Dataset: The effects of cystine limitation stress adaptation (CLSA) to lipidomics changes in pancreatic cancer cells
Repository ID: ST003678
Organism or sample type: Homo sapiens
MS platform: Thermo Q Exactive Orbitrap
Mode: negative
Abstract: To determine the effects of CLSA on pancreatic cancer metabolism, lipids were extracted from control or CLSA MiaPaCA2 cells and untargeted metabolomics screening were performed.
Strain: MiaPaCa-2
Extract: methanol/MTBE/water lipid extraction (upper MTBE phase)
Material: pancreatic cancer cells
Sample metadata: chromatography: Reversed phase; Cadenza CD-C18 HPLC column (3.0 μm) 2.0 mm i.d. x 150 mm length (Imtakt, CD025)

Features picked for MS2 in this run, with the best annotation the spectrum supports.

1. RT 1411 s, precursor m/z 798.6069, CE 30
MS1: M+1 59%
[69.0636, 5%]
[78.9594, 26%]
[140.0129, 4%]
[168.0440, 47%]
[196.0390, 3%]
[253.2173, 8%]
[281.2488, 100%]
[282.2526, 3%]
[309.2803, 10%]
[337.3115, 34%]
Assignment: Lipid: PE 18:1_22:1 (C45H86NO8P, [M-H]-).
Fragment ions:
78.9594 = O3P-
140.0129 = C2H7NO4P-
168.0440 = C4H11NO4P-
253.2173 = C16H29O2-
281.2488 = C18H33O2-
309.2803 = C20H37O2-
337.3115 = C22H41O2-

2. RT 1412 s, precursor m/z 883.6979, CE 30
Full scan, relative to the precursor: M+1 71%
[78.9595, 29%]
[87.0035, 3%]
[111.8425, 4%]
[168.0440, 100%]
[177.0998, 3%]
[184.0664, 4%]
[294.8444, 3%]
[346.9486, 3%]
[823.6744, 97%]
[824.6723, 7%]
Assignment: Lipid SM 44:3;O2 (C49H95N2O6P, [M+HCOO]-); chains and positions are not fixed. Estimated probability 0.98.
Fragment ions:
78.9595 = O3P-
168.0440 = C4H11NO4P-
823.6744 = C48H92N2O6P- (loss of C2H4O2)

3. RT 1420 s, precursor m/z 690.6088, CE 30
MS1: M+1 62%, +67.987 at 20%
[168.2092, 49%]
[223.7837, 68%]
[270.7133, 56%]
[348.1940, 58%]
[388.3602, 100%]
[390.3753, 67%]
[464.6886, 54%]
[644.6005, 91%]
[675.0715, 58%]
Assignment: Unassigned.

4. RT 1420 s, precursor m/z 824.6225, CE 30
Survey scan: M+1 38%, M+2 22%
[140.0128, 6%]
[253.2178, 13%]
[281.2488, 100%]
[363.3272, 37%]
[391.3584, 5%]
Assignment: [M-H]- of PE 18:1_24:2, C47H88NO8P (rule-based lipid annotation). Double-bond positions are not determined.
Fragment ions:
140.0128 = C2H7NO4P-
253.2178 = C16H29O2-
281.2488 = C18H33O2-
363.3272 = C24H43O2-
391.3584 = C26H47O2-

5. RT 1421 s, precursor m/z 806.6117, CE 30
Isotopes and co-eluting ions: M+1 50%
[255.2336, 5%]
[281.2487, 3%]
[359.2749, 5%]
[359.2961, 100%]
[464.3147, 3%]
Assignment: C47H85NO7P-; most likely C47H86NO7P as [M-H]-. No structure assigned. Class: Glycerophospholipids. Estimated probability 0.94.
Fragment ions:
255.2336 = C16H31O2-
359.2749 = C27H35-
359.2961 = C24H39O2-

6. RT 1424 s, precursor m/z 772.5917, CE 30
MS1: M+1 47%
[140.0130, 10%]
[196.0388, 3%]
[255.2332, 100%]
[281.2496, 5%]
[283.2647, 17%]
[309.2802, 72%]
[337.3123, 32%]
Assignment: C43H83NO8P-; most likely C43H84NO8P as [M-H]-. No structure assigned. Estimated probability 0.91.
Fragment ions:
255.2332 = C16H31O2-
281.2496 = C18H33O2-
283.2647 = C18H35O2-
309.2802 = C20H37O2-
337.3123 = C22H41O2-

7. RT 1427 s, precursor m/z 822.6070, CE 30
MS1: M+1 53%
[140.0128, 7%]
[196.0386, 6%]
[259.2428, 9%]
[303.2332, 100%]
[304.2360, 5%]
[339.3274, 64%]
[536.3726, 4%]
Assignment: Lipid: PE 20:4_22:0 (C47H86NO8P, [M-H]-).
Fragment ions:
140.0128 = C2H7NO4P-
196.0386 = C5H11NO5P-
259.2428 = C19H31-
303.2332 = C20H31O2-
339.3274 = C22H43O2-
536.3726 = C27H55NO7P-

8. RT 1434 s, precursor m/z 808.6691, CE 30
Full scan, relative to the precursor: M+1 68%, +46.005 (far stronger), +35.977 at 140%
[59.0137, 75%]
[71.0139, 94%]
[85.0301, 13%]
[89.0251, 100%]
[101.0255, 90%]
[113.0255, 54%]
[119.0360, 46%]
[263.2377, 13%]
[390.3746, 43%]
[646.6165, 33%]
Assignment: C48H90NO8-; most likely C48H91NO8 as [M-H]-. No structure assigned. Estimated probability 0.93.
Fragment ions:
59.0137 = C2H3O2-
71.0139 = C3H3O2-
85.0301 = C4H5O2-
89.0251 = C3H5O3-
101.0255 = C4H5O3-
119.0360 = C4H7O4-
263.2377 = C18H31O-
390.3746 = C26H48NO-
646.6165 = C42H80NO3- (loss of C6H10O5)

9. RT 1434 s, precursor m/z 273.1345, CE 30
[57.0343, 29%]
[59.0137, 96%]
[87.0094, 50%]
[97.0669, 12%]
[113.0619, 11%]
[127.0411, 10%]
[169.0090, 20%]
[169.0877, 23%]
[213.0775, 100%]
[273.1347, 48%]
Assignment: Composition C13H21O6-; not identified further. Estimated probability 1.00.
Fragment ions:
57.0343 = C3H5O-
59.0137 = C2H3O2-
87.0094 = C3H3O3- (loss of C10H18O3)
97.0669 = C6H9O- (loss of C7H12O5)
113.0619 = C6H9O2- (loss of C7H12O4)
127.0411 = C6H7O3- (loss of C7H14O3)
169.0877 = C9H13O3- (loss of C4H8O3)
213.0775 = C10H13O5- (loss of C3H8O)
273.1347 = C13H21O6- (precursor)

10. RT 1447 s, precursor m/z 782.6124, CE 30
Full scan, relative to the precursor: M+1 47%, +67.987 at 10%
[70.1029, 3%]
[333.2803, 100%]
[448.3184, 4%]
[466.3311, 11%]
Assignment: C45H85NO7P-; most likely C45H86NO7P as [M-H]-. No structure assigned. Class: Glycerophospholipids. Estimated probability 0.94.
Fragment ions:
333.2803 = C22H37O2-
466.3311 = C23H49NO6P-

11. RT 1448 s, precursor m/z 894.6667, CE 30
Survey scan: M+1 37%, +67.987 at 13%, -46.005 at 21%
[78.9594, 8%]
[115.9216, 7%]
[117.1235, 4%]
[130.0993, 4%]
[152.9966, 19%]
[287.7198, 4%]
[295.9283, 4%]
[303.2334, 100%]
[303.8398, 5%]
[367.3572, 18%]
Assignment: Unassigned.

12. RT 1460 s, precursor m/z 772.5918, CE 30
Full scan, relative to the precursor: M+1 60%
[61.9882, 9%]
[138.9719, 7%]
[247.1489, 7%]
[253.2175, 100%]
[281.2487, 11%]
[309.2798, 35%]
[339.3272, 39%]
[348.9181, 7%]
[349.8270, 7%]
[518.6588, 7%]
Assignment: No confident match or formula.

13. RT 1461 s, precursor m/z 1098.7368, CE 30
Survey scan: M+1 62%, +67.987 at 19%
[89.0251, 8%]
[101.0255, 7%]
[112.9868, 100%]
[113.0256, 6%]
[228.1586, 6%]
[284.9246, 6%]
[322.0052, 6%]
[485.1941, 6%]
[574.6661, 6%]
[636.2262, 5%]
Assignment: No annotation.

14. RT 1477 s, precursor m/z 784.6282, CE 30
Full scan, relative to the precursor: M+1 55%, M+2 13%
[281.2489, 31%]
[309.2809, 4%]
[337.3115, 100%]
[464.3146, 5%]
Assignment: C45H87NO7P-; most likely C45H88NO7P as [M-H]-. No structure assigned. Class: Glycerophospholipids. Estimated probability 0.94.
Fragment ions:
281.2489 = C18H33O2-
309.2809 = C20H37O2-
337.3115 = C22H41O2-
464.3146 = C23H47NO6P-

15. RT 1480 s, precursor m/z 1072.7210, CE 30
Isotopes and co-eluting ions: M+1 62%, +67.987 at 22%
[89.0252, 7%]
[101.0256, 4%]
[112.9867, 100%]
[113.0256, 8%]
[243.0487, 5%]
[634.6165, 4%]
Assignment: Unassigned.

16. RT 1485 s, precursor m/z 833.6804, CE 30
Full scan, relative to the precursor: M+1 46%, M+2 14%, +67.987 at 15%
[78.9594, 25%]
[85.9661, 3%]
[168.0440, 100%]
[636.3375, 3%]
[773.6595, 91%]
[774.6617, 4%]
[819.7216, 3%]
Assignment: Level 3: SM 40:0;O2 | C45H93N2O6P | [M+HCOO]-. Sum composition; the individual chains are not resolved.
Fragment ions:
78.9594 = O3P-
168.0440 = C4H11NO4P-

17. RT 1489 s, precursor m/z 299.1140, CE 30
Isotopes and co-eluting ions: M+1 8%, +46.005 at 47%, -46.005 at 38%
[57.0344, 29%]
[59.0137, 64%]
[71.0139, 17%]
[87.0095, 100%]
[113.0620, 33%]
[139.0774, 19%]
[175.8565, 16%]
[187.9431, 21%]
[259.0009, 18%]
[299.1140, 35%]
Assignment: Composition C14H19O7-; not identified further. Estimated probability 0.92.
Fragment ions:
57.0344 = C3H5O-
59.0137 = C2H3O2-
71.0139 = C3H3O2-
87.0095 = C3H3O3-
139.0774 = C8H11O2- (loss of C6H8O5)
299.1140 = C14H19O7- (precursor)

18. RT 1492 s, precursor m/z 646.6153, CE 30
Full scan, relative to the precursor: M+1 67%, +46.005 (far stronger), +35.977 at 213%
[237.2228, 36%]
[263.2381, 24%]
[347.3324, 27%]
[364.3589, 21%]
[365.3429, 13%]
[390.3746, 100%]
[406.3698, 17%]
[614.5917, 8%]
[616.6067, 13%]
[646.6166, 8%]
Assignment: C42H80NO3-; most likely C42H81NO3 as [M-H]-. No structure assigned. Class: Sphingolipids. Estimated probability 1.00.
Fragment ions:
237.2228 = C16H29O-
263.2381 = C18H31O-
347.3324 = C24H43O-
364.3589 = C24H46NO-
365.3429 = C24H45O2-
390.3746 = C26H48NO-
406.3698 = C26H48NO2-
614.5917 = C41H76NO2- (loss of CH4O)
616.6067 = C41H78NO2- (loss of CH2O)
646.6166 = C42H80NO3- (precursor)

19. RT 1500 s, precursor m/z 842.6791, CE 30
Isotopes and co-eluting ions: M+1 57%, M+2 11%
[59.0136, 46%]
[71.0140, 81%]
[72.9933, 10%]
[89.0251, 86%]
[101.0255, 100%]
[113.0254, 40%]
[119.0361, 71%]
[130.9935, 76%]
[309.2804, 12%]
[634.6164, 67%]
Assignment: C48H92NO10-; most likely C47H91NO8 as [M+HCOO]-. No structure assigned. Estimated probability 0.91.
Fragment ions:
59.0136 = C2H3O2-
71.0140 = C3H3O2-
72.9933 = C2HO3-
89.0251 = C3H5O3-
101.0255 = C4H5O3-
113.0254 = C5H5O3-
119.0361 = C4H7O4-
309.2804 = C20H37O2-
634.6164 = C41H80NO3-

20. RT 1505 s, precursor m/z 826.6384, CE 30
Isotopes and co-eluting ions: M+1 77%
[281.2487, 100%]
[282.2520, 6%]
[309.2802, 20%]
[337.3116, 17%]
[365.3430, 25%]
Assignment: phosphatidylethanolamine; PE 42:2; C47H90NO8P; [M-H]-. Only the total of carbons and double bonds is known.
Fragment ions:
281.2487 = C18H33O2-
309.2802 = C20H37O2-
337.3116 = C22H41O2-
365.3430 = C24H45O2-

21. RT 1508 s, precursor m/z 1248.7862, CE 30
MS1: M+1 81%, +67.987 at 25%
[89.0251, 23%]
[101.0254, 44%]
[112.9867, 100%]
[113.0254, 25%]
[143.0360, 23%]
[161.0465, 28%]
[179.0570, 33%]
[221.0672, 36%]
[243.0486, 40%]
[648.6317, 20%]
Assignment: Composition C62H115NNaO22-; not identified further. Another ion of the same compound would help confirm this. Estimated probability 0.96.
Fragment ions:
89.0251 = C3H5O3-
101.0254 = C4H5O3-
112.9867 = C2H2NaO4-
113.0254 = C5H5O3-
143.0360 = C6H7O4-
161.0465 = C6H9O5-
179.0570 = C6H11O6-
221.0672 = C8H13O7-
243.0486 = C8H12NaO7-

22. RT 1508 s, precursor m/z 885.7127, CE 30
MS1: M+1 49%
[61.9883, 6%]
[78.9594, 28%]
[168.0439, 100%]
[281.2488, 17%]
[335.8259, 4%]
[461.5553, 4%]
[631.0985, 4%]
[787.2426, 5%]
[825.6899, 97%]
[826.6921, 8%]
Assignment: Lipid SM 44:2;O2 (C49H97N2O6P, [M+HCOO]-); chains and positions are not fixed. Estimated probability 0.95.
Fragment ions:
78.9594 = O3P-
168.0439 = C4H11NO4P-
281.2488 = C18H33O2-
825.6899 = C48H94N2O6P- (loss of C2H4O2)

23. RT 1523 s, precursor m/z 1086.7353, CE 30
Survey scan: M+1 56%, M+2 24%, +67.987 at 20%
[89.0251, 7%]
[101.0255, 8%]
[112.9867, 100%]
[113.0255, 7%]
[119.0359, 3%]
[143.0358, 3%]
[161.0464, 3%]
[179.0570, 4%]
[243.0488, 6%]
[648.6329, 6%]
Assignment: Composition C56H105NNaO17-; not identified further. Another ion of the same compound would help confirm this. Estimated probability 0.93.
Fragment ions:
89.0251 = C3H5O3-
101.0255 = C4H5O3-
112.9867 = C2H2NaO4-
179.0570 = C6H11O6-
243.0488 = C8H12NaO7-
648.6329 = C42H82NO3-

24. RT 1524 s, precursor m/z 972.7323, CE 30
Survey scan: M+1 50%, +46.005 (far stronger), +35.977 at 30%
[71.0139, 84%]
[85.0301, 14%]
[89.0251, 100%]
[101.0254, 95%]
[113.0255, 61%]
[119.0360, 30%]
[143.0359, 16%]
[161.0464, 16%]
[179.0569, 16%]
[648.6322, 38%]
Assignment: C54H102NO13-; most likely C54H103NO13 as [M-H]-. No structure assigned. Estimated probability 0.94.
Fragment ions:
71.0139 = C3H3O2-
85.0301 = C4H5O2-
89.0251 = C3H5O3-
101.0254 = C4H5O3-
113.0255 = C5H5O3-
119.0360 = C4H7O4-
143.0359 = C6H7O4-
161.0464 = C6H9O5-
179.0569 = C6H11O6-
648.6322 = C42H82NO3-

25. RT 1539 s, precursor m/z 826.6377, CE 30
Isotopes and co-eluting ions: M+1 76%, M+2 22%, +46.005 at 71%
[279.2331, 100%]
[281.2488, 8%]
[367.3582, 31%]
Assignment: Lipid: PE 18:2_24:0 (C47H90NO8P, [M-H]-).
Fragment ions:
279.2331 = C18H31O2-
281.2488 = C18H33O2-
367.3582 = C24H47O2-

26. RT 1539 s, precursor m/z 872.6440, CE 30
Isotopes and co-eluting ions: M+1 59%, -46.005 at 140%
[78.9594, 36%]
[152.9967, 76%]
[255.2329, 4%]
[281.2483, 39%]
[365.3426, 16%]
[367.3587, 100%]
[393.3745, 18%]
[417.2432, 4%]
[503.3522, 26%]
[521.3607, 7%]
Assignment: Composition C48H91NO10P-; not identified further. Estimated probability 0.99.
Fragment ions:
78.9594 = O3P-
152.9967 = C3H6O5P-
255.2329 = C16H31O2-
281.2483 = C18H33O2-
365.3426 = C24H45O2-
367.3587 = C24H47O2-
393.3745 = C26H49O2-
503.3522 = C27H52O6P-
521.3607 = C27H54O7P-

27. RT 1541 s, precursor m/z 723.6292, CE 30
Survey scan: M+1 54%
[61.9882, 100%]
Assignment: No confident match or formula.

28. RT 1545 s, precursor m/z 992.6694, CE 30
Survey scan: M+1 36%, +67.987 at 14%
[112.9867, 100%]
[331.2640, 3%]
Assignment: No confident match or formula.

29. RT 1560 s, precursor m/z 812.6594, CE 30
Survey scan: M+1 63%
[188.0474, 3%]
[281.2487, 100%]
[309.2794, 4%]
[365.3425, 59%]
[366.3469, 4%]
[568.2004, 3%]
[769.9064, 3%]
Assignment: Unknown.

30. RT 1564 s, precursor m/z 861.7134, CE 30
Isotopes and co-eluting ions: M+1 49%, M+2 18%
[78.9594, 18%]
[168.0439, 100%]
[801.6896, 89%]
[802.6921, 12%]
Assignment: Lipid SM 42:0;O2 (C47H97N2O6P, [M+HCOO]-); chains and positions are not fixed. Estimated probability 0.96.
Fragment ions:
78.9594 = O3P-
168.0439 = C4H11NO4P-
801.6896 = C46H94N2O6P- (loss of C2H4O2)
